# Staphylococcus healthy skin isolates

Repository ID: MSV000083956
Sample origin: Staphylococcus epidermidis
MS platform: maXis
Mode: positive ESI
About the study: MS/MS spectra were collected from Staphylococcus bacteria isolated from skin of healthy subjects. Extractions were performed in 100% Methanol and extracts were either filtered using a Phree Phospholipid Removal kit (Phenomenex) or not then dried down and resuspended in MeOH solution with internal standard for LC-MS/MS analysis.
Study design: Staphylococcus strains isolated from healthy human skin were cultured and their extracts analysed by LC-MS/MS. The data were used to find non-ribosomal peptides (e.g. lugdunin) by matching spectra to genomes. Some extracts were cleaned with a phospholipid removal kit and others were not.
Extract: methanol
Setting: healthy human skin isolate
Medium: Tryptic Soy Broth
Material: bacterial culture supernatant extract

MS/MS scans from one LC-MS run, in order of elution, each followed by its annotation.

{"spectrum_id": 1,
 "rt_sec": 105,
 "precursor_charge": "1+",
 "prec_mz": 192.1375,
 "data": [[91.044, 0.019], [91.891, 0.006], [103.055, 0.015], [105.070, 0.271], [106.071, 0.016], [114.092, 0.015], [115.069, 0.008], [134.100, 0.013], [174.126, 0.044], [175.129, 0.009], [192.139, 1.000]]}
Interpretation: Ion C12H18NO+, likely [M+H]+ of C12H17NO; structure open. Likely class: Benzene and substituted derivatives.
Peak formulas, by exact mass: 192.139 = precursor | 174.126 = C12H16N+ loss of H2O | 114.092 = C6H12NO+ loss of C6H6 | 105.070 = C8H9+ loss of C4H9NO | 103.055 = C8H7+ loss of C4H11NO

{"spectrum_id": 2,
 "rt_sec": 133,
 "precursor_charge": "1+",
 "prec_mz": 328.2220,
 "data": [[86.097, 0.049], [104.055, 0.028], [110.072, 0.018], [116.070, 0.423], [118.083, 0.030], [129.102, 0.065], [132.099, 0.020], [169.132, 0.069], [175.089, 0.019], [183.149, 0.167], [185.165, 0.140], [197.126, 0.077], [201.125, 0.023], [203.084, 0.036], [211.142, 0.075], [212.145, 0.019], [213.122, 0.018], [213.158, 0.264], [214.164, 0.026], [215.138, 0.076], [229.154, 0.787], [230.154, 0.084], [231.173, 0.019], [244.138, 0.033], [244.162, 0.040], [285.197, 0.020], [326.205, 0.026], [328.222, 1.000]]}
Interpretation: Ion C16H30N3O4+, likely [M+H]+ of C16H29N3O4; structure open. Likely class: Carboxylic acids and derivatives.
Peak formulas, by exact mass: 328.222 = precursor | 230.154 = C15H20NO+ loss of CH10N2O3 | 229.154 = C11H21N2O3+ loss of C5H9NO | 215.138 = C10H19N2O3+ loss of C6H11NO | 213.158 = C11H21N2O2+ loss of C5H9NO2 | 211.142 = C11H19N2O2+ loss of C5H11NO2 | 185.165 = C10H21N2O+ loss of C6H9NO3 | 183.149 = C10H19N2O+ loss of C6H11NO3 | 169.132 = C9H17N2O+ loss of C7H13NO3 | 129.102 = C6H13N2O+ loss of C10H17NO3 | 116.070 = C5H10NO2+ | 86.097 = C5H12N+
Candidates for C16H29N3O4 [M+H]+, with the chance of each: Val-Leu-Pro, CC(C)CC(NC(=O)C(N)C(C)C)C(=O)N1CCCC1C(=O)O, p=30% | Val-Ile-Pro, CCC(C)C(NC(=O)C(N)C(C)C)C(=O)N1CCCC1C(=O)O, p=11% | Diprotin B, CC(C)CC(NC(=O)C1CCCN1C(=O)C(N)C(C)C)C(=O)O, p=6% | Leu-Val-Pro, CC(C)CC(N)C(=O)NC(C(=O)N1CCCC1C(=O)O)C(C)C, p=3% | CCC(C)C(NC(=O)C1CCCN1C(=O)C(N)C(C)C)C(=O)O, p=3% | not listed, p=47%

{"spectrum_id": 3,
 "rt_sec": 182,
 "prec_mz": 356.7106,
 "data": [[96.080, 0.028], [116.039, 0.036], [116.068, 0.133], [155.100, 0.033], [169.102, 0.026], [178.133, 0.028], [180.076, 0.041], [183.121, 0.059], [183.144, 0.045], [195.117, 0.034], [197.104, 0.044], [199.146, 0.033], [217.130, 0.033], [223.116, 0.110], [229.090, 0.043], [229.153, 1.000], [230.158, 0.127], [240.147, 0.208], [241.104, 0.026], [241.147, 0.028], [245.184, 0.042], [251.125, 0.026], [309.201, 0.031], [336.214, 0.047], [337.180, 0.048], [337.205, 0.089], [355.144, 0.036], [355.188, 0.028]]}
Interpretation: No annotation.

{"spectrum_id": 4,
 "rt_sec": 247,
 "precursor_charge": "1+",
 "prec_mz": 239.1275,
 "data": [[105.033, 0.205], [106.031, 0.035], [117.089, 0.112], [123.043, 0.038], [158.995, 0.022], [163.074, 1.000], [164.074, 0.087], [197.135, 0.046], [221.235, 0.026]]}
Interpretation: Ion C13H19O4+, likely [M+H]+ of C13H18O4; structure open. Likely class: Benzene and substituted derivatives.
Peak formulas, by exact mass: 163.074 = C10H11O2+ loss of C3H8O2 | 105.033 = C7H5O+ loss of C6H14O3
Candidates for C13H18O4 [M+H]+, with the chance of each: 1-(2-hydroxypropoxy)propan-2-yl benzoate, CC(O)COCC(C)OC(=O)c1ccccc1, p=30% | 3-(3-hydroxypropoxy)propyl benzoate, O=C(OCCCOCCCO)c1ccccc1, p=12% | 2-(2-hydroxypropoxy)propyl benzoate, CC(O)COC(C)COC(=O)c1ccccc1, p=6% | 1-(1-hydroxypropan-2-yloxy)propan-2-yl benzoate, CC(CO)OCC(C)OC(=O)c1ccccc1, p=6% | 2-(1-hydroxypropan-2-yloxy)propyl benzoate, CC(CO)OC(C)COC(=O)c1ccccc1, p=3% | not listed, p=43%

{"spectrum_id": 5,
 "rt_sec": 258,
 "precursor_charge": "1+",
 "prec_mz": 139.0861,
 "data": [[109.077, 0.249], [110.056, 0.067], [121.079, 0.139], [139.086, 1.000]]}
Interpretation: Ion C7H11N2O+, likely [M+H]+ of C7H10N2O; structure open.
Peak formulas, by exact mass: 139.086 = precursor | 109.077 = C6H9N2+ loss of CH2O
Candidates for C7H10N2O [M+H]+, with the chance of each: (2,5-dimethylpyrimidin-4-yl)methanol, Cc1ncc(C)c(CO)n1, p=4% | (1-prop-2-enylpyrazol-4-yl)methanol, C=CCn1cc(CO)cn1, p=3% | 2-(4-methylpyrimidin-2-yl)ethanol, Cc1ccnc(CCO)n1, p=3% | not listed, p=90%

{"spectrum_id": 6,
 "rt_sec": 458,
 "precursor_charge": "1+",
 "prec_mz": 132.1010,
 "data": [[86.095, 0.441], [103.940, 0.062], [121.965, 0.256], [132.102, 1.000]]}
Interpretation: Ion C6H14NO2+, likely [M+H]+ of C6H13NO2; structure open. Likely class: Carboxylic acids and derivatives.
Peak formulas, by exact mass: 132.102 = precursor | 86.095 = C5H12N+ loss of CH2O2
Candidates for C6H13NO2 [M+H]+, with the chance of each: Isoleucine, CCC(C)C(N)C(=O)O, p=30% | Leucine, CC(C)CC(N)C(=O)O, p=4% | not listed, p=66%

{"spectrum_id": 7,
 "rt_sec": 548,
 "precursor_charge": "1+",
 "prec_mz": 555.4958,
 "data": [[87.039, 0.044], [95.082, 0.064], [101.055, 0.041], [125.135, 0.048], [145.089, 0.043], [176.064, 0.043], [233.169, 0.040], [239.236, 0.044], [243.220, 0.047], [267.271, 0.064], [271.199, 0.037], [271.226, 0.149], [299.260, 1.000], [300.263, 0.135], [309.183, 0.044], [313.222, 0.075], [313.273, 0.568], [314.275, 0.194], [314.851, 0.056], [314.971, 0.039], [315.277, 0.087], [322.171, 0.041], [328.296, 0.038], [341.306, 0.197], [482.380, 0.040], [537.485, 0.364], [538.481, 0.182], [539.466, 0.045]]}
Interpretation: Composition C34H67O5+; not identified further. Likely class: Glycerolipids.
Peak formulas, by exact mass: 539.466 = C33H63O5+ loss of CH4 | 537.485 = C34H65O4+ loss of H2O | 341.306 = C21H41O3+ | 313.273 = C19H37O3+ | 299.260 = C18H35O3+ | 271.226 = C16H31O3+ | 267.271 = C18H35O+ | 239.236 = C16H31O+
